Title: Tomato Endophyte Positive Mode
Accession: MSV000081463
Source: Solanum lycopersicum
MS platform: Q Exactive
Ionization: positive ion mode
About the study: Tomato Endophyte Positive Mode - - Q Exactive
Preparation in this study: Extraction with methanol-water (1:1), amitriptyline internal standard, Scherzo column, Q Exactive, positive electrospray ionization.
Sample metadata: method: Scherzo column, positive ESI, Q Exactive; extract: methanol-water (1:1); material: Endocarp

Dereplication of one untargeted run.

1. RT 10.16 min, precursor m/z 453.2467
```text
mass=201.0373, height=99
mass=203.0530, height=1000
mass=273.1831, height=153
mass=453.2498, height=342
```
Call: Likely formula C22H38O8 ([M+Na]+, ion C22H38NaO8+). Estimated probability 0.98.
Assigned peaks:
  201.0373 C6H10NaO6+
  203.0530 C6H12NaO6+
  273.1831 C16H26NaO2+
  453.2498 precursor

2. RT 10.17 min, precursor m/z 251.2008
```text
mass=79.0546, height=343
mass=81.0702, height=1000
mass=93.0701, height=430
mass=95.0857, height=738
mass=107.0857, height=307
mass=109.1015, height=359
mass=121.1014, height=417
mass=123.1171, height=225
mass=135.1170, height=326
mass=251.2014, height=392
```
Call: Composition C16H27O2+; not identified further. Estimated probability 1.00.
Assigned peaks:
  79.0546 C6H7+
  81.0702 C6H9+
  93.0701 C7H9+
  95.0857 C7H11+
  107.0857 C8H11+
  109.1015 C8H13+
  121.1014 C9H13+
  123.1171 C9H15+
  135.1170 C10H15+
  251.2014 precursor

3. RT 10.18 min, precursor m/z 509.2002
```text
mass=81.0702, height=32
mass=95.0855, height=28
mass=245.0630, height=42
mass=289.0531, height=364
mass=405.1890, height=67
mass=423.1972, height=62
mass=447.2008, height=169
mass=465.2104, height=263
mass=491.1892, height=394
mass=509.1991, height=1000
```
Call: Likely formula C23H34O11 ([M+Na]+, ion C23H34NaO11+). Estimated probability 0.97.
Assigned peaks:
  81.0702 C6H9+
  95.0855 C7H11+
  245.0630 C8H14NaO7+
  289.0531 C9H14NaO9+
  405.1890 C20H30NaO7+
  447.2008 C22H32NaO8+
  465.2104 C22H34NaO9+
  491.1892 C23H32NaO10+
  509.1991 precursor

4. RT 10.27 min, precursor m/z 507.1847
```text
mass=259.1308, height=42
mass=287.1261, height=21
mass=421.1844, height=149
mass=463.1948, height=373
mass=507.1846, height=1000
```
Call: Likely formula C23H32O11 ([M+Na]+, ion C23H32NaO11+). Estimated probability 0.96.
Assigned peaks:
  259.1308 C14H20NaO3+
  287.1261 C15H20NaO4+
  421.1844 C20H30NaO8+
  463.1948 C22H32NaO9+
  507.1846 precursor

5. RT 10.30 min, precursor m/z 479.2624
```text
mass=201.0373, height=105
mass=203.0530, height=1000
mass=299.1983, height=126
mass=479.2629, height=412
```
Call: Likely formula C24H40O8 ([M+Na]+, ion C24H40NaO8+). Estimated probability 0.99.
Assigned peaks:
  201.0373 C6H10NaO6+
  203.0530 C6H12NaO6+
  299.1983 C18H28NaO2+
  479.2629 precursor

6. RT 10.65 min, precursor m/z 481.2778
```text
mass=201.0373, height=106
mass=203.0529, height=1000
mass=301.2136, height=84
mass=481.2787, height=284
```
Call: Likely formula C24H42O8 ([M+Na]+, ion C24H42NaO8+). Estimated probability 0.94.
Assigned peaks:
  201.0373 C6H10NaO6+
  203.0529 C6H12NaO6+
  301.2136 C18H30NaO2+
  481.2787 precursor

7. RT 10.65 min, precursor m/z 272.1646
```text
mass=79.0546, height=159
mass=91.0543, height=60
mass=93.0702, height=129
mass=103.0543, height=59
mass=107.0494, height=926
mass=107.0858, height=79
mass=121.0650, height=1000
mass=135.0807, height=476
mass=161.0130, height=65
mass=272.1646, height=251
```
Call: Composition C17H22NO2+; not identified further. Estimated probability 0.99.
Assigned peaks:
  79.0546 C6H7+
  91.0543 C7H7+
  93.0702 C7H9+
  103.0543 C8H7+
  107.0494 C7H7O+
  107.0858 C8H11+
  121.0650 C8H9O+
  135.0807 C9H11O+
  272.1646 precursor

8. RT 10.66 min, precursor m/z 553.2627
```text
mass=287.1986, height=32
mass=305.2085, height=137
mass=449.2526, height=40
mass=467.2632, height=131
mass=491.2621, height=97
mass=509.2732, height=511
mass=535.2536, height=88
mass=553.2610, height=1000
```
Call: Likely formula C26H42O11 ([M+Na]+, ion C26H42NaO11+). Estimated probability 0.98.
Assigned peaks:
  287.1986 C17H28NaO2+
  305.2085 C17H30NaO3+
  467.2632 C23H40NaO8+
  491.2621 C25H40NaO8+
  509.2732 C25H42NaO9+
  535.2536 C26H40NaO10+
  553.2610 precursor

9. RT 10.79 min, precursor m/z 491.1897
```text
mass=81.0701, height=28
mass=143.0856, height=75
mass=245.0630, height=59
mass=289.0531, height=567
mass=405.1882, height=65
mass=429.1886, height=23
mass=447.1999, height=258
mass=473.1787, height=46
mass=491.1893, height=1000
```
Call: Likely formula C23H32O10 ([M+Na]+, ion C23H32NaO10+). Estimated probability 0.96.
Assigned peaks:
  81.0701 C6H9+
  143.0856 C11H11+
  245.0630 C8H14NaO7+
  289.0531 C9H14NaO9+
  405.1882 C20H30NaO7+
  429.1886 C22H30NaO7+
  447.1999 C22H32NaO8+
  473.1787 C23H30NaO9+
  491.1893 precursor

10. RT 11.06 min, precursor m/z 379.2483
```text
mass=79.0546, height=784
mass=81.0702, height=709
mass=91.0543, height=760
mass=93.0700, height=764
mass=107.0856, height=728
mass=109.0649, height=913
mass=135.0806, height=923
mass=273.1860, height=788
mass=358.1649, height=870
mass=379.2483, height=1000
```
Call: Composition C22H35O5+; not identified further. Estimated probability 0.99.
Assigned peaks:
  79.0546 C6H7+
  81.0702 C6H9+
  91.0543 C7H7+
  93.0700 C7H9+
  107.0856 C8H11+
  109.0649 C7H9O+
  135.0806 C9H11O+
  273.1860 C18H25O2+
  379.2483 precursor

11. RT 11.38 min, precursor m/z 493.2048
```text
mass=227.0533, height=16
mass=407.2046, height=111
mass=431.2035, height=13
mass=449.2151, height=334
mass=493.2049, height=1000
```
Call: Likely formula C23H34O10 ([M+Na]+, ion C23H34NaO10+). Estimated probability 0.97.
Assigned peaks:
  227.0533 C8H12NaO6+
  407.2046 C20H32NaO7+
  431.2035 C22H32NaO7+
  449.2151 C22H34NaO8+
  493.2049 precursor

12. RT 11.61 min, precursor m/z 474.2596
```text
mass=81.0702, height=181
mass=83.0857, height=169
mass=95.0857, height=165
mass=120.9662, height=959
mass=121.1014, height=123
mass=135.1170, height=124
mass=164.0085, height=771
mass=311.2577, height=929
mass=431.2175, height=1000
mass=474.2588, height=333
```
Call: Likely formula C21H42NO7P ([M+Na]+, ion C21H42NNaO7P+). Estimated probability 0.99.
Assigned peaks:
  81.0702 C6H9+
  83.0857 C6H11+
  95.0857 C7H11+
  121.1014 C9H13+
  135.1170 C10H15+
  164.0085 C2H8NNaO4P+
  431.2175 C19H37NaO7P+
  474.2588 precursor

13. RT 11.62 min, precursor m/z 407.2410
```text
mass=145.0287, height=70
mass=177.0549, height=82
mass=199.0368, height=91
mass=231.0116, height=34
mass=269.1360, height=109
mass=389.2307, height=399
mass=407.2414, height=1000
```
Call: Likely formula C21H36O6 ([M+Na]+, ion C21H36NaO6+). Estimated probability 0.94.
Assigned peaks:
  145.0287 C9H5O2+
  177.0549 C10H9O3+
  269.1360 C12H22NaO5+
  389.2307 C21H34NaO5+
  407.2414 precursor

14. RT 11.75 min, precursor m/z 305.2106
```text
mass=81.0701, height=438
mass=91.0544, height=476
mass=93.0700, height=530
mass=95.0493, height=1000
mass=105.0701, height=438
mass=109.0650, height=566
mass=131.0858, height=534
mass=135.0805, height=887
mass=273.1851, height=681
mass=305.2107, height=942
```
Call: Composition C19H29O3+; not identified further. Estimated probability 0.99.
Chance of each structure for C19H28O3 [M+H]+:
  CCC#CCC1C(=O)C=CC1CCCCCCCC(=O)OC (0.10)
  methyl 12-hexa-1,3-dienoxydodeca-6,9,11-trienoate, CCC=CC=COC=CC=CCC=CCCCCC(=O)OC (0.04)
  none of these (0.86)
Assigned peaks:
  81.0701 C6H9+
  91.0544 C7H7+
  93.0700 C7H9+
  95.0493 C6H7O+
  105.0701 C8H9+
  109.0650 C7H9O+
  131.0858 C10H11+
  135.0805 C9H11O+
  273.1851 C18H25O2+
  305.2107 precursor

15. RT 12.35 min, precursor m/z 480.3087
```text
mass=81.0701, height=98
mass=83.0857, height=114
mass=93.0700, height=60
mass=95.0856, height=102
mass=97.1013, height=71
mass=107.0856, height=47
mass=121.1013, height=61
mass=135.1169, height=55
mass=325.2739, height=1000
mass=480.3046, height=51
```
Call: Composition C23H47NO7P+; not identified further. Estimated probability 1.00.
Assigned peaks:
  81.0701 C6H9+
  83.0857 C6H11+
  93.0700 C7H9+
  95.0856 C7H11+
  97.1013 C7H13+
  107.0856 C8H11+
  121.1013 C9H13+
  135.1169 C10H15+
  325.2739 C20H37O3+
  480.3046 precursor

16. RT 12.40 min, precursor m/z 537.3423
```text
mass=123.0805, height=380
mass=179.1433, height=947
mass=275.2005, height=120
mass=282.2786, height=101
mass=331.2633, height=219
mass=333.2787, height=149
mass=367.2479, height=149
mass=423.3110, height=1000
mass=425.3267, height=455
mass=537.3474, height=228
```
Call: Composition C30H49O8+; not identified further. Estimated probability 0.92.
Assigned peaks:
  123.0805 C8H11O+
  179.1433 C12H19O+
  275.2005 C18H27O2+
  331.2633 C22H35O2+
  333.2787 C22H37O2+
  367.2479 C21H35O5+
  423.3110 C25H43O5+
  425.3267 C25H45O5+
  537.3474 precursor

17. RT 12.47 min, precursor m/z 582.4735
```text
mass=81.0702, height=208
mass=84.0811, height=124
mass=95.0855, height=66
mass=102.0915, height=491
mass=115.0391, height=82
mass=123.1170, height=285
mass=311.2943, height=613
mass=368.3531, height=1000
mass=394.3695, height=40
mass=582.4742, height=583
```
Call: Composition C34H64NO6+; not identified further. Estimated probability 0.93.
Assigned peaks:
  81.0702 C6H9+
  84.0811 C5H10N+
  95.0855 C7H11+
  102.0915 C5H12NO+
  115.0391 C5H7O3+
  123.1170 C9H15+
  311.2943 C20H39O2+
  368.3531 C23H46NO2+
  394.3695 C25H48NO2+
  582.4742 precursor

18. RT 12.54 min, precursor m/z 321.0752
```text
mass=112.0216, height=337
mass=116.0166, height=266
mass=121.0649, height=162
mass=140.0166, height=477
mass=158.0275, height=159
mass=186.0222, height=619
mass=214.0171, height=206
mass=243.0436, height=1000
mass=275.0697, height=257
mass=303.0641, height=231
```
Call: Likely formula C11H16N2O7S ([M+H]+, ion C11H17N2O7S+). Likely class: Carboxylic acids and derivatives. Estimated probability 0.96.
Assigned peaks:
  112.0216 C5H6NS+
  116.0166 C4H6NOS+
  121.0649 C8H9O+
  140.0166 C6H6NOS+
  158.0275 C6H8NO2S+
  186.0222 C7H8NO3S+
  214.0171 C8H8NO4S+
  243.0436 C9H11N2O4S+
  275.0697 C10H15N2O5S+
  303.0641 C11H15N2O6S+

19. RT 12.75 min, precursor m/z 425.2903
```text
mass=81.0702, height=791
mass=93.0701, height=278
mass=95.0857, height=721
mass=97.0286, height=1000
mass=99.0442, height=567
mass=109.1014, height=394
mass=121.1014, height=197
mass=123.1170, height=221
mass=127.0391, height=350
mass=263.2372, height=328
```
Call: Composition C24H41O6+; not identified further. Estimated probability 1.00.
Assigned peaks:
  81.0702 C6H9+
  93.0701 C7H9+
  95.0857 C7H11+
  97.0286 C5H5O2+
  99.0442 C5H7O2+
  109.1014 C8H13+
  121.1014 C9H13+
  123.1170 C9H15+
  127.0391 C6H7O3+
  263.2372 C18H31O+

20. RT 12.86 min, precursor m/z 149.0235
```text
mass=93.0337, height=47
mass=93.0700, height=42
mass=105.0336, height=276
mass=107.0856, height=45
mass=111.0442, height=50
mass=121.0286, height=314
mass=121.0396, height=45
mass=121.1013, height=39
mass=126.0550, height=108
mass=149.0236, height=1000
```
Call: Composition C8H5O3+; not identified further. Estimated probability 1.00.
Assigned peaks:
  93.0337 C6H5O+
  105.0336 C7H5O+
  121.0286 C7H5O2+
  149.0236 precursor
